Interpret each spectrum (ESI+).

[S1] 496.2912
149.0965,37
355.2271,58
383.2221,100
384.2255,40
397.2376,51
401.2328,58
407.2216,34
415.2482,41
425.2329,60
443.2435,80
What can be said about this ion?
C26H42NO8+; most likely C26H38O8 as [M+NH4]+. No structure assigned. Estimated probability 0.97. RT 185 s.
Fragment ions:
149.0965 C10H13O+
355.2271 C23H31O3+
383.2221 C24H31O4+
397.2376 C25H33O4+ (loss of CH9NO4)
401.2328 C24H33O5+ (loss of C2H9NO3)
407.2216 C26H31O4+ (loss of H11NO4)
415.2482 C25H35O5+ (loss of CH7NO3)
425.2329 C26H33O5+ (loss of H9NO3)
443.2435 C26H35O6+ (loss of 2 H2O + NH3)
Structure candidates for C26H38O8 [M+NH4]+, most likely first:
0.11 C=C1CC2C(C)(CCC(=O)O)C(C(C)(C)O)CCC2(C)C2C(=O)OC(C)(C(=O)OC)C(=O)C12C
0.06 C=C1CC2C(C)(CCC(=O)O)C(C(C)(C)O)CCC2(C)C2(C(=O)OC)C(=O)C(C)(O)C(=O)C12C
0.83 not listed

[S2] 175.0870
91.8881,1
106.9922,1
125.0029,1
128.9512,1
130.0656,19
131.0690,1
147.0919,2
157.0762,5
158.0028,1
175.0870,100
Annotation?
C10H11N2O+; most likely C10H10N2O as [M+H]+. No structure assigned. Estimated probability 0.95. RT 186 s.
Fragment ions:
130.0656 C9H8N+ (loss of CH3NO)
147.0919 C9H11N2+ (loss of CO)
157.0762 C10H9N2+ (loss of H2O)
175.0870 C10H11N2O+ precursor
Structure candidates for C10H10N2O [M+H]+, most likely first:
0.16 2-amino-1-(1H-indol-3-yl)ethanone, NCC(=O)c1c[nH]c2ccccc12
0.84 not listed

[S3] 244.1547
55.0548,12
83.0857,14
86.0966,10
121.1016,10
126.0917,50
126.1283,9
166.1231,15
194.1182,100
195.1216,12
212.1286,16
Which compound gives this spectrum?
Composition C12H22NO4+; not identified further. Estimated probability 0.99. RT 188 s.
Fragment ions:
55.0548 C4H7+
83.0857 C6H11+
86.0966 C5H12N+
121.1016 C9H13+
126.0917 C7H12NO+
126.1283 C8H16N+
166.1231 C10H16NO+ (loss of C2H6O3)
194.1182 C11H16NO2+ (loss of CH6O2)
212.1286 C11H18NO3+ (loss of CH4O)

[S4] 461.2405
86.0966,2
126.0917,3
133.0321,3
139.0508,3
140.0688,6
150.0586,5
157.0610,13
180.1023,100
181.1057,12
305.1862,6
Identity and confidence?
Unassigned. RT 189 s.

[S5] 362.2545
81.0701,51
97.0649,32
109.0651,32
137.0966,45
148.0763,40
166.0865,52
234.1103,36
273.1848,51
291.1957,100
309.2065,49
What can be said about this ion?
Composition C18H36NO6+; not identified further. Estimated probability 0.99. RT 192 s.
Fragment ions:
81.0701 C6H9+
97.0649 C6H9O+
109.0651 C7H9O+
137.0966 C9H13O+
166.0865 C9H12NO2+
273.1848 C18H25O2+ (loss of H11NO4)
291.1957 C18H27O3+ (loss of H9NO3)
309.2065 C18H29O4+ (loss of 2 H2O + NH3)

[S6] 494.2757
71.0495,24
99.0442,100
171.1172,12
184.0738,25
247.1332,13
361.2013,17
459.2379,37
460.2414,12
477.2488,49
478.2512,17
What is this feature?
C26H40NO8+; most likely C26H36O8 as [M+NH4]+. No structure assigned. Estimated probability 0.97. RT 192 s.
Fragment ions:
71.0495 C4H7O+
99.0442 C5H7O2+
171.1172 C13H15+
184.0738 C9H12O4+•
247.1332 C15H19O3+
361.2013 C21H29O5+
459.2379 C26H35O7+ (loss of H2O + NH3)
477.2488 C26H37O8+ (loss of NH3)

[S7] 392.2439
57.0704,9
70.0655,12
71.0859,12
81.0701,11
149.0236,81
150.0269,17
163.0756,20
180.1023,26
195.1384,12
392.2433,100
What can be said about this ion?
Composition C22H34NO5+; not identified further. Estimated probability 0.97. RT 194 s.
Fragment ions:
57.0704 C4H9+
70.0655 C4H8N+
71.0859 C5H11+
81.0701 C6H9+
149.0236 C8H5O3+
163.0756 C10H11O2+
180.1023 C10H14NO2+
195.1384 C12H19O2+
392.2433 C22H34NO5+ precursor

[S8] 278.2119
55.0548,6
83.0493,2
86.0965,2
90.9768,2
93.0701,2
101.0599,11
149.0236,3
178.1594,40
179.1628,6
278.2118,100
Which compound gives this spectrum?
Composition C17H28NO2+; not identified further. Estimated probability 1.00. RT 194 s.
Fragment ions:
55.0548 C4H7+
83.0493 C5H7O+
86.0965 C5H12N+
93.0701 C7H9+
101.0599 C5H9O2+
178.1594 C12H20N+
278.2118 C17H28NO2+ precursor

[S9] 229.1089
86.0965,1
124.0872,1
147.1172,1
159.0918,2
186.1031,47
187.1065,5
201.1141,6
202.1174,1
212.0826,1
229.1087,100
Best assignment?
C12H13N4O+; most likely C12H12N4O as [M+H]+. No structure assigned. Estimated probability 0.72. RT 194 s.
Fragment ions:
186.1031 C11H12N3+ (loss of HNCO)
201.1141 C11H13N4+ (loss of CO)
229.1087 C12H13N4O+ precursor
Structure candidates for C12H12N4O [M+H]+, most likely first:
0.39 CC1(C)CC2(C)OC(=N)C1(C#N)C2(C#N)C#N
0.61 not listed

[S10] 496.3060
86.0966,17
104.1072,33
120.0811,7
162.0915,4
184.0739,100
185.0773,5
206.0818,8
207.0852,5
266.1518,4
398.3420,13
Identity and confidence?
Lipid PC 15:0 (C23H46NO8P, [M+H]+); chains and positions are not fixed. Estimated probability 0.90. RT 197 s.
Fragment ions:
86.0966 C5H12N+
104.1072 C5H14NO+
120.0811 C8H10N+
162.0915 C10H12NO+
184.0739 C5H15NO4P+
206.0818 C11H12NO3+
266.1518 C11H25NO4P+

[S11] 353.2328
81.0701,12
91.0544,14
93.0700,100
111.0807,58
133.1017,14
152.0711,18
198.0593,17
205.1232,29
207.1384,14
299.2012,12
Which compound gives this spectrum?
Composition C20H33O5+; not identified further. Estimated probability 1.00. RT 198 s.
Fragment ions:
81.0701 C6H9+
91.0544 C7H7+
93.0700 C7H9+
111.0807 C7H11O+
133.1017 C10H13+
205.1232 C13H17O2+
207.1384 C13H19O2+
299.2012 C20H27O2+ (loss of 3 H2O)

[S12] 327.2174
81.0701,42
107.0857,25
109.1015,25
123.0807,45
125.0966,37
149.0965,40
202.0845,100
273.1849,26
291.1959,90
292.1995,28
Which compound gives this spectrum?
C18H31O5+; most likely C18H30O5 as [M+H]+. No structure assigned. Estimated probability 0.76. RT 199 s.
Fragment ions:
81.0701 C6H9+
107.0857 C8H11+
109.1015 C8H13+
123.0807 C8H11O+
125.0966 C8H13O+
149.0965 C10H13O+
273.1849 C18H25O2+ (loss of 3 H2O)
291.1959 C18H27O3+ (loss of 2 H2O)

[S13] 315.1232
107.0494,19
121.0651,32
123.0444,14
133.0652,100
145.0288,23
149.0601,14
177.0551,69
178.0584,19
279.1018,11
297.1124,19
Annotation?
Composition C18H19O5+; not identified further. Estimated probability 1.00. RT 199 s.
Fragment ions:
107.0494 C7H7O+
121.0651 C8H9O+
123.0444 C7H7O2+
133.0652 C9H9O+
145.0288 C9H5O2+
149.0601 C9H9O2+
177.0551 C10H9O3+
279.1018 C18H15O3+ (loss of 2 H2O)
297.1124 C18H17O4+ (loss of H2O)

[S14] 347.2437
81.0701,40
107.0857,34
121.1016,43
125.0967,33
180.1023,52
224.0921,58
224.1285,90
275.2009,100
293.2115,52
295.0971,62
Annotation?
C18H35O6+; most likely C18H34O6 as [M+H]+. No structure assigned. Estimated probability 0.92. RT 200 s.
Fragment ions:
81.0701 C6H9+
107.0857 C8H11+
121.1016 C9H13+
125.0967 C8H13O+
275.2009 C18H27O2+ (loss of H8O4)
293.2115 C18H29O3+ (loss of 3 H2O)

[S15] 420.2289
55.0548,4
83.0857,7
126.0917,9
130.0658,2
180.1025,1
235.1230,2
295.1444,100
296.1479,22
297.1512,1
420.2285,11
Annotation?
C25H30N3O3+; most likely C25H29N3O3 as [M+H]+. No structure assigned. Estimated probability 0.70. RT 203 s.
Fragment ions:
55.0548 C4H7+
83.0857 C6H11+
126.0917 C7H12NO+
295.1444 C18H19N2O2+
420.2285 C25H30N3O3+ precursor

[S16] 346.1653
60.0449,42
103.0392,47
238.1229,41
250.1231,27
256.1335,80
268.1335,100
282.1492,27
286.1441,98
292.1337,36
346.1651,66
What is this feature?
C19H24NO5+; most likely C19H23NO5 as [M+H]+. No structure assigned. Estimated probability 0.90. RT 205 s.
Fragment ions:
60.0449 C2H6NO+
103.0392 C4H7O3+
238.1229 C16H16NO+
250.1231 C17H16NO+ (loss of C2H8O4)
256.1335 C16H18NO2+ (loss of C3H6O3)
268.1335 C17H18NO2+ (loss of C2H6O3)
282.1492 C18H20NO2+ (loss of CH2O2 + H2O)
286.1441 C17H20NO3+ (loss of C2H4O2)
292.1337 C19H18NO2+ (loss of 3 H2O)
346.1651 C19H24NO5+ precursor

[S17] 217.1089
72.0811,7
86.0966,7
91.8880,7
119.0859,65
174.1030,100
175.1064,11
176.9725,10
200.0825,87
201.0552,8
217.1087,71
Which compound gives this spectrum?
C11H13N4O+; most likely C11H12N4O as [M+H]+. No structure assigned. Estimated probability 0.94. RT 208 s.
Fragment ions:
119.0859 C9H11+ (loss of C2H2N4O)
174.1030 C10H12N3+ (loss of HNCO)
200.0825 C11H10N3O+ (loss of NH3)
217.1087 C11H13N4O+ precursor

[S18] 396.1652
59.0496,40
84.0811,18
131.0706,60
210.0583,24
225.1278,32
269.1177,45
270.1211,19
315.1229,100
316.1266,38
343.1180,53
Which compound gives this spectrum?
C19H26NO8+; most likely C19H22O8 as [M+NH4]+. No structure assigned. Estimated probability 0.93. RT 209 s.
Fragment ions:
59.0496 C3H7O+
131.0706 C6H11O3+
225.1278 C16H17O+
269.1177 C17H17O3+
315.1229 C18H19O5+ (loss of CH7NO3)
343.1180 C19H19O6+ (loss of 2 H2O + NH3)

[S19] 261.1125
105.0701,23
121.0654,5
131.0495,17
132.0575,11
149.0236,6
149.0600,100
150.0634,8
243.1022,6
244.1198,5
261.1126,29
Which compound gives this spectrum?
Composition C15H17O4+; not identified further. Estimated probability 1.00. RT 212 s.
Fragment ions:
105.0701 C8H9+
121.0654 C8H9O+
131.0495 C9H7O+
132.0575 C9H8O+•
149.0236 C8H5O3+
149.0600 C9H9O2+
243.1022 C15H15O3+ (loss of H2O)
261.1126 C15H17O4+ precursor

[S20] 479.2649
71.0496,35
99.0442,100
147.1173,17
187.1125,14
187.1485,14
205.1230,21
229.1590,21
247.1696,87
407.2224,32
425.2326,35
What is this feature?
Composition C26H39O8+; not identified further. Estimated probability 0.99. RT 212 s.
Fragment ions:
71.0496 C4H7O+
99.0442 C5H7O2+
147.1173 C11H15+
187.1125 C13H15O+
187.1485 C14H19+
205.1230 C13H17O2+
229.1590 C16H21O+
247.1696 C16H23O2+
407.2224 C26H31O4+ (loss of H8O4)
425.2326 C26H33O5+ (loss of 3 H2O)

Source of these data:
Species: Homo sapiens
MS platform: Q Exactive
Material: feces
Extract: methanol-water (1:1)
Material form: aqueous
Method: Q Exactive, C18 reverse phase, positive mode
Treatment: vegan diet
Dataset: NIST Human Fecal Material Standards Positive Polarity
